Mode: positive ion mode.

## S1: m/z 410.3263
121.1008 (5) C9H13+
135.1166 (7) C10H15+
147.1186 (7) C11H15+
161.1337 (11) C12H17+
175.1479 (13) C13H19+
177.1639 (5)
181.1230 (6) C11H17O2+
189.1631 (7) C14H21+
195.1398 (6) C12H19O2+
215.1778 (13)
221.1542 (9) C14H21O2+ (loss of C10H23NO2)
229.1938 (8)
247.1711 (7)
261.1857 (8)
275.1968 (6)
321.2615 (6)
357.2791 (100) C24H37O2+ (loss of 2 H2O + NH3)
358.2819 (22)
Annotation: C24H40O4, [M+NH4]+: Deoxycholic acid or an isomer (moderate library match). CC(CCC(=O)O)C1CCC2C3CCC4CC(O)CCC4(C)C3CC(O)C12C Could also be ChenoDeoxyCholic acid (CC(CCC(=O)O)C1CCC2C3C(O)CC4CC(O)CCC4(C)C3CCC12C). Retention time: 265 s.

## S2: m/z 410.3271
119.0850 (9) C9H11+
133.1023 (10)
135.1177 (11) C10H15+
147.1171 (13) C11H15+
149.1320 (11) C11H17+
161.1331 (13) C12H17+
163.1479 (7) C12H19+
175.1468 (9)
215.1799 (12) C16H23+ (loss of C8H21NO4)
221.1539 (14) C14H21O2+ (loss of C10H23NO2)
229.1946 (12)
235.1659 (7)
247.1690 (13)
261.1851 (10)
275.1966 (7)
339.2703 (7) C24H35O+ (loss of H9NO3)
357.2782 (100) C24H37O2+ (loss of 2 H2O + NH3)
358.2831 (26)
Annotation: C24H40O4, [M+NH4]+: Deoxycholic acid or an isomer (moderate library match). CC(CCC(=O)O)C1CCC2C3CCC4CC(O)CCC4(C)C3CC(O)C12C Could also be ChenoDeoxyCholic acid (CC(CCC(=O)O)C1CCC2C3C(O)CC4CC(O)CCC4(C)C3CCC12C). Retention time: 270 s.

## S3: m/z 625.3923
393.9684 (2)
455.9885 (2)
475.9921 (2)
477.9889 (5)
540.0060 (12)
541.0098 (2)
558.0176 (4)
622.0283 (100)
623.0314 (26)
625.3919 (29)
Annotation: Unknown. Retention time: 319 s.

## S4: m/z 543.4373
85.1014 (2)
90.0557 (90) C3H8NO2+
91.0592 (3)
95.0860 (3)
109.1014 (4) C8H13+
183.1747 (14) C12H23O+
254.2104 (2)
272.2223 (100) C15H30NO3+
273.2260 (18)
274.2296 (2)
Annotation: Composition C30H59N2O6+; not identified further. Retention time: 334 s.

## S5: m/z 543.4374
90.0556 (95) C3H8NO2+
91.0586 (4)
95.0861 (4)
109.1012 (3)
183.1747 (15) C12H23O+
184.1781 (2)
254.2120 (2)
272.2221 (100) C15H30NO3+
273.2254 (18)
Annotation: Composition C30H59N2O6+; not identified further. Likely class: Carboxylic acids and derivatives. Retention time: 335 s.

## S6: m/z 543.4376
90.0556 (96) C3H8NO2+
91.0586 (3)
95.0861 (4)
109.1017 (4)
183.1746 (14) C12H23O+
254.2120 (2)
272.2222 (100) C15H30NO3+
273.2257 (17)
Annotation: Composition C30H59N2O6+; not identified further. Likely class: Carboxylic acids and derivatives. Retention time: 338 s.

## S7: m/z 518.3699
89.0603 (45)
121.0650 (52) C8H9O+
133.0868 (58)
135.0822 (16) C9H11O+
147.0806 (33) C10H11O+
163.1134 (17) C11H15O+
165.0914 (50) C10H13O2+
177.1135 (24)
184.0729 (19)
209.1158 (13)
219.1754 (100) C15H23O+
263.2001 (77) C17H27O2+
264.2039 (24)
307.2279 (12)
316.1843 (13)
403.2311 (29) C20H35O8+ (loss of C7H17N)
502.3422 (11) C26H48NO8+ (loss of CH4)
504.3173 (13)
Annotation: Likely formula C27H48O8 ([M+NH4]+, ion C27H52NO8+). Likely class: Benzene and substituted derivatives. Retention time: 354 s.

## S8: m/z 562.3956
89.0601 (42) C4H9O2+
121.0649 (29) C8H9O+
133.0865 (76)
147.0801 (30) C10H11O+
149.0970 (10) C10H13O+
163.1132 (11) C11H15O+
165.0913 (26) C10H13O2+
177.1115 (18) C8H17O4+
209.1157 (14)
219.1758 (68) C15H23O+
220.1784 (15)
263.2010 (100) C17H27O2+
264.2016 (16)
294.2050 (43)
316.1857 (11)
447.2648 (10)
545.3719 (37) C29H53O9+ (loss of NH3)
546.3677 (9) C28H52NO9+ (loss of CH4)
Annotation: Likely formula C29H52O9 ([M+NH4]+, ion C29H56NO9+). Retention time: 355 s.

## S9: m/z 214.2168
86.0603 (1) C4H8NO+ (loss of C9H20)
88.0774 (3)
102.0919 (13) C5H12NO+ (loss of C8H16)
116.1065 (5) C6H14NO+ (loss of C7H14)
130.1236 (3) C7H16NO+ (loss of C6H12)
144.1364 (2)
196.2044 (4)
214.2173 (100) precursor
Annotation: Likely formula C13H27NO ([M+H]+, ion C13H28NO+). Likely class: Fatty Acyls. Retention time: 356 s.
Candidates for C13H27NO [M+H]+, with the chance of each: N-methyldodecanamide, CCCCCCCCCCCC(=O)NC 0.13 | Tridecanamide, CCCCCCCCCCCCC(N)=O 0.06 | something else 0.81

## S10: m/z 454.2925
71.0862 (4) C5H11+
83.0875 (3)
109.1048 (5)
155.0083 (4)
216.0596 (5)
282.2804 (27) C18H36NO+ (loss of C3H9O6P)
283.2796 (10)
313.2727 (100) C19H37O3+ (loss of C2H8NO4P)
314.2794 (22)
316.1855 (4)
Annotation: lysophosphatidylethanolamine; LPE 16:0; C21H44NO7P; [M+H]+. Retention time: 356 s.

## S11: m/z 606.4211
89.0599 (38) C4H9O2+
121.0662 (24) C8H9O+
133.0872 (97)
147.0806 (20) C10H11O+
165.0902 (28) C10H13O2+
177.1142 (42)
209.1168 (30) C12H17O3+
219.1759 (100) C15H23O+
220.1779 (23)
230.0446 (15) C12H8NO4+
263.2004 (95) C17H27O2+
264.2051 (20)
307.2243 (18)
316.1856 (44)
434.2581 (15)
589.3917 (28) C31H57O10+ (loss of NH3)
604.3232 (17)
606.4238 (27) precursor
Annotation: Composition C31H60NO10+; not identified further. Retention time: 356 s.

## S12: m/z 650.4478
89.0600 (26) C4H9O2+
98.9828 (25)
121.0641 (60) C8H9O+
131.0706 (29) C6H11O3+
133.0880 (88)
134.0881 (22)
147.0822 (34) C10H11O+
149.0968 (26) C10H13O+
165.0927 (50) C10H13O2+
177.1143 (41)
219.1731 (100) C15H23O+
233.1855 (31)
245.1879 (32)
263.2005 (90) C17H27O2+
264.2038 (26)
307.2286 (35) C19H31O3+
633.4227 (35) C33H61O11+ (loss of NH3)
650.4500 (48) precursor
Annotation: Composition C33H64NO11+; not identified further. Retention time: 358 s.

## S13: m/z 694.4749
89.0611 (38) C4H9O2+
133.0867 (100)
134.0941 (12)
147.0816 (24) C10H11O+
165.0897 (19)
175.0959 (16) C8H15O4+
177.1115 (29) C8H17O4+
219.1756 (28) C15H23O+
221.1376 (13) C10H21O5+
263.2017 (76) C17H27O2+
264.2028 (28)
316.1883 (17)
459.2444 (14) C19H39O12+
677.4249 (18)
Annotation: Likely formula C35H64O12 ([M+NH4]+, ion C35H68NO12+). Retention time: 358 s.

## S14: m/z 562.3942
89.0602 (76) C4H9O2+
121.0647 (49) C8H9O+
133.0871 (85)
147.0812 (36) C10H11O+
149.0950 (16)
165.0908 (34) C10H13O2+
177.1128 (33) C8H17O4+
209.1183 (18) C12H17O3+
219.1765 (100) C15H23O+
221.1407 (36) C10H21O5+
233.1881 (38)
263.2002 (81) C17H27O2+
348.1268 (16)
363.1784 (22)
407.2008 (24)
545.3740 (36) C29H53O9+ (loss of NH3)
546.3668 (17) C28H52NO9+ (loss of CH4)
559.6562 (30)
Annotation: Likely formula C29H52O9 ([M+NH4]+, ion C29H56NO9+). Likely class: Benzene and substituted derivatives. Retention time: 360 s.

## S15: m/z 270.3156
90.0569 (2)
100.1125 (2) C6H14N+ (loss of C12H26)
102.1301 (2)
184.2056 (2) C12H26N+ (loss of C6H14)
186.2216 (34) C12H28N+ (loss of C6H12)
187.2263 (3)
254.2517 (1)
270.3152 (100) precursor
Annotation: Composition C18H40N+; not identified further. Likely class: Organonitrogen compounds. Retention time: 360 s.

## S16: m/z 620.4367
89.0604 (38) C4H9O2+
121.0652 (25) C8H9O+
133.0861 (85)
147.0807 (19) C10H11O+
165.0912 (36) C10H13O2+
177.1125 (37) C8H17O4+
209.1172 (14) C12H17O3+
221.1382 (8) C10H21O5+
233.1904 (72) C16H25O+
234.1939 (12)
259.2061 (8) C18H27O+
277.2162 (100) C18H29O2+
278.2199 (21)
321.2423 (14) C20H33O3+
491.2847 (15) C24H43O10+ (loss of C8H19N)
603.4098 (32) C32H59O10+ (loss of NH3)
604.4130 (14)
620.4361 (23) precursor
Annotation: Likely formula C32H58O10 ([M+NH4]+, ion C32H62NO10+). Retention time: 379 s.
Candidates for C32H58O10 [M+NH4]+, with the chance of each: Igepal CA, CC(C)(C)CC(C)(C)c1ccc(OCCOCCOCCOCCOCCOCCOCCOCCOCCO)cc1 0.44 | CCCCCCCCc1ccc(OCCOCCOCCOCCOCCOCCOCCOCCOCCO)cc1 0.14 | something else 0.42

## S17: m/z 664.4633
89.0603 (41) C4H9O2+
121.0651 (19) C8H9O+
133.0861 (89)
147.0808 (16) C10H11O+
165.0912 (30) C10H13O2+
177.1123 (43) C8H17O4+
209.1174 (11) C12H17O3+
221.1385 (10) C10H21O5+
233.1900 (67) C16H25O+
234.1938 (12)
259.2062 (9) C18H27O+
277.2162 (100) C18H29O2+
278.2198 (20)
321.2420 (16) C20H33O3+
535.3106 (11) C26H47O11+ (loss of C8H19N)
647.4358 (35) C34H63O11+ (loss of NH3)
648.4395 (14)
664.4620 (43) precursor
Annotation: Likely formula C34H62O11 ([M+NH4]+, ion C34H66NO11+). Retention time: 379 s.
Candidates for C34H62O11 [M+NH4]+, with the chance of each: Oxtoxynol-10, CC(C)(C)CC(C)(C)c1ccc(OCCOCCOCCOCCOCCOCCOCCOCCOCCOCCO)cc1 0.47 | CCCCCCCCc1ccc(OCCOCCOCCOCCOCCOCCOCCOCCOCCOCCO)cc1 0.09 | CCCCCC(C)(C)c1ccc(OCCOCCOCCOCCOCCOCCOCCOCCOCCOCCO)cc1 0.03 | something else 0.41

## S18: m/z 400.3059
89.0605 (7)
93.0713 (13) C7H9+
121.0647 (100) C8H9O+
122.0709 (10)
133.0871 (11)
165.0902 (45) C10H13O2+
209.1176 (6) C12H17O3+ (loss of C10H25NO2)
233.1955 (14)
271.1564 (26) C14H23O5+ (loss of C8H19N)
277.2171 (9)
293.1344 (12)
Annotation: Likely formula C22H38O5 ([M+NH4]+, ion C22H42NO5+). Retention time: 387 s.
Candidates for C22H38O5 [M+NH4]+, with the chance of each: Triton X-45(n=4), CC(C)(C)CC(C)(C)c1ccc(OCCOCCOCCOCCO)cc1 0.24 | something else 0.76

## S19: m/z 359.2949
81.0713 (23) C6H9+
93.0711 (28) C7H9+
95.0863 (49) C7H11+
107.0860 (45) C8H11+
109.1015 (60) C8H13+
121.1016 (74) C9H13+
123.1175 (16) C9H15+
133.1017 (18)
135.1168 (100) C10H15+
147.1167 (23) C11H15+
149.1331 (43) C11H17+
161.1317 (21) C12H17+ (loss of C12H22O2)
163.1491 (30) C12H19+ (loss of C12H20O2)
175.1493 (23) C13H19+ (loss of C11H20O2)
177.1644 (26) C13H21+ (loss of C11H18O2)
189.1644 (16) C14H21+ (loss of C10H18O2)
195.1380 (23) C12H19O2+ (loss of C12H20)
359.2935 (31) precursor
Annotation: Composition C24H39O2+; not identified further. Retention time: 395 s.

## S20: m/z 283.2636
69.0712 (49) C5H9+
79.0551 (37) C6H7+
81.0709 (62) C6H9+
83.0863 (78) C6H11+
93.0705 (100) C7H9+ (loss of C11H26O2)
95.0859 (92) C7H11+ (loss of C11H24O2)
97.0650 (68) C6H9O+ (loss of C12H26O)
97.1019 (62) C7H13+ (loss of C11H22O2)
107.0862 (99) C8H11+ (loss of C10H24O2)
109.1025 (43) C8H13+ (loss of C10H22O2)
111.0808 (34) C7H11O+ (loss of C11H24O)
121.1015 (87) C9H13+ (loss of C9H22O2)
125.0972 (34) C8H13O+ (loss of C10H22O)
135.1166 (97) C10H15+ (loss of C8H20O2)
149.1325 (67) C11H17+ (loss of C7H18O2)
163.1484 (34)
177.1628 (20)
247.2417 (21) C18H31+ (loss of 2 H2O)
Annotation: Composition C18H35O2+; not identified further. Retention time: 410 s.

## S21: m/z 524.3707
86.0972 (4)
104.1074 (15) C5H14NO+
105.1099 (2)
125.0001 (6) C2H6O4P+
184.0735 (100) C5H15NO4P+
185.0761 (7)
341.3053 (10) C21H41O3+ (loss of C5H14NO4P)
342.3066 (3)
506.3619 (3)
521.3098 (8)
521.3425 (7)
522.3157 (5)
524.3723 (18) precursor
Annotation: Fragments are those of a lysophosphatidylcholine. Mass fits LPC 18:0, C26H54NO7P, as [M+H]+. Retention time: 420 s.

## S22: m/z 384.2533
103.0520 (4)
121.0312 (4)
121.1051 (4)
123.0419 (4)
131.0495 (28) C9H7O+
133.0651 (4) C9H9O+
135.0442 (100) C8H7O2+
136.0489 (17)
147.0784 (4)
149.0588 (4) C9H9O2+
157.0653 (5) C11H9O+
161.0592 (18) C10H9O2+
171.0815 (4) C12H11O+
173.0598 (3) C11H9O2+
187.0741 (4)
283.1682 (6) C19H23O2+ (loss of C5H11NO)
384.2528 (14) precursor
Annotation: Putatively guineensine (C24H33NO3, [M+H]+): C(=Cc1ccc2c(c1)OCO2)CCCCCCC=CC=CC(=O)NCC(C)C Chain isomers are possible. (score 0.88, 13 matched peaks). Retention time: 437 s.

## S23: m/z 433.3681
83.0873 (3)
95.0863 (3)
109.1021 (4)
123.0782 (3)
123.1166 (4) C9H15+
135.0815 (7) C9H11O+
136.0857 (3)
151.0753 (100) C9H11O2+
152.0790 (13)
165.0890 (5)
175.1109 (3)
177.0898 (16)
178.0949 (5)
189.1231 (3)
191.1073 (20) C12H15O2+
205.1225 (25) C13H17O2+
295.2963 (11)
296.3069 (3)
Annotation: Likely formula C28H48O3 ([M+H]+, ion C28H49O3+). Retention time: 464 s.
Candidates for C28H48O3 [M+H]+, with the chance of each: 13'-Hydroxy-gamma-tocopherol, Cc1c(O)cc2c(c1C)OC(C)(CCCC(C)CCCC(C)CCCC(C)CO)CC2 0.30 | Cc1cc(O)c(C)c2c1OC(C)(CCCC(C)CCCC(C)CCCC(C)CO)CC2 (in silico) 0.04 | something else 0.66

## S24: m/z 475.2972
147.1175 (4) C11H15+
251.0465 (99) C12H12O4P+
252.0504 (19)
307.1095 (100) C16H20O4P+ (loss of C12H24)
308.1147 (18)
309.1151 (4)
363.1706 (81) C20H28O4P+ (loss of C8H16)
364.1753 (27)
419.2329 (3)
472.3304 (3)
475.3024 (19) precursor
Annotation: Likely formula C28H43O4P ([M+H]+, ion C28H44O4P+). Retention time: 469 s.
Candidates for C28H43O4P [M+H]+, with the chance of each: bis(2,4-ditert-butylphenyl) hydrogen phosphate, CC(C)(C)c1ccc(OP(=O)(O)Oc2ccc(C(C)(C)C)cc2C(C)(C)C)c(C(C)(C)C)c1 0.30 | bis(2,6-ditert-butylphenyl) hydrogen phosphate, CC(C)(C)c1cccc(C(C)(C)C)c1OP(=O)(O)Oc1c(C(C)(C)C)cccc1C(C)(C)C 0.07 | CC(C)(C)CC(C)(C)c1ccc(OP(=O)(O)Oc2ccc(C(C)(C)CC(C)(C)C)cc2)cc1 0.04 | bis(3,5-ditert-butylphenyl) hydrogen phosphate, CC(C)(C)c1cc(OP(=O)(O)Oc2cc(C(C)(C)C)cc(C(C)(C)C)c2)cc(C(C)(C)C)c1 0.03 | something else 0.56

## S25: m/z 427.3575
97.1037 (5)
149.0982 (17)
163.1136 (11) C11H15O+
165.0914 (100) C10H13O2+
166.0940 (15)
173.1310 (7)
175.1127 (7) C12H15O+
177.0898 (18)
187.1128 (7) C13H15O+
191.1072 (16) C12H15O2+
203.1049 (12)
205.1237 (7) C13H17O2+
217.1178 (5)
219.1387 (5) C14H19O2+
427.3513 (8)
Annotation: Composition C29H47O2+; not identified further. Likely class: Prenol lipids. Retention time: 484 s.
Candidates for C29H46O2 [M+H]+, with the chance of each: CC(C)=CCCC(C)=CCCC(C)CCCC1(C)CCc2c(C)c(O)c(C)c(C)c2O1 0.48 | something else 0.52

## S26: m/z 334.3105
81.0349 (5) C5H5O+
81.0712 (8) C6H9+
95.0863 (12) C7H11+
107.0842 (4)
109.0999 (5)
142.1230 (5) C8H16NO+ (loss of C14H24)
278.2512 (4)
334.3098 (100) precursor
Annotation: Composition C22H40NO+; not identified further. Retention time: 502 s.

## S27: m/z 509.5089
80.9502 (5)
90.9798 (6)
216.9224 (4)
226.2169 (11) C14H28NO+
226.9520 (4)
242.8497 (5)
253.2676 (12)
254.2500 (100) C16H32NO+
255.2549 (28)
271.2769 (16) C16H35N2O+
281.2967 (14) C18H37N2+
282.2808 (94) C18H36NO+
283.2861 (23)
299.3100 (11)
300.3105 (7)
310.3120 (24) C20H40NO+ (loss of C12H25NO)
507.3258 (5)
509.5049 (6) precursor
Annotation: Likely formula C32H64N2O2 ([M+H]+, ion C32H65N2O2+). Retention time: 630 s.
Candidates for C32H64N2O2 [M+H]+, with the chance of each: N-[2-(tetradecanoylamino)ethyl]hexadecanamide, CCCCCCCCCCCCCCCC(=O)NCCNC(=O)CCCCCCCCCCCCC 0.50 | something else 0.50

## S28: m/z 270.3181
102.1313 (3)
184.2079 (4) C12H26N+ (loss of C6H14)
186.2230 (31) C12H28N+ (loss of C6H12)
187.2251 (4)
270.3182 (100) precursor
Annotation: Composition C18H40N+; not identified further. Retention time: 636 s.

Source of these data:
Organism or sample type: Homo sapiens
MS platform: maXis
Preparation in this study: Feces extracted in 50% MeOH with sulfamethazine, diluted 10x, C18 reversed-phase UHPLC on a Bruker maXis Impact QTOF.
Sample metadata: material: feces; method: C18 RP-UHPLC, Bruker maXis Impact; extract: 50% methanol; treatment: with buffer; clinical group: HIV infection with opioid and methamphetamine addiction
Project: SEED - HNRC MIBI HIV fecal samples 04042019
Tags: CMI, SEED, HIV, fecal, Human
Accession: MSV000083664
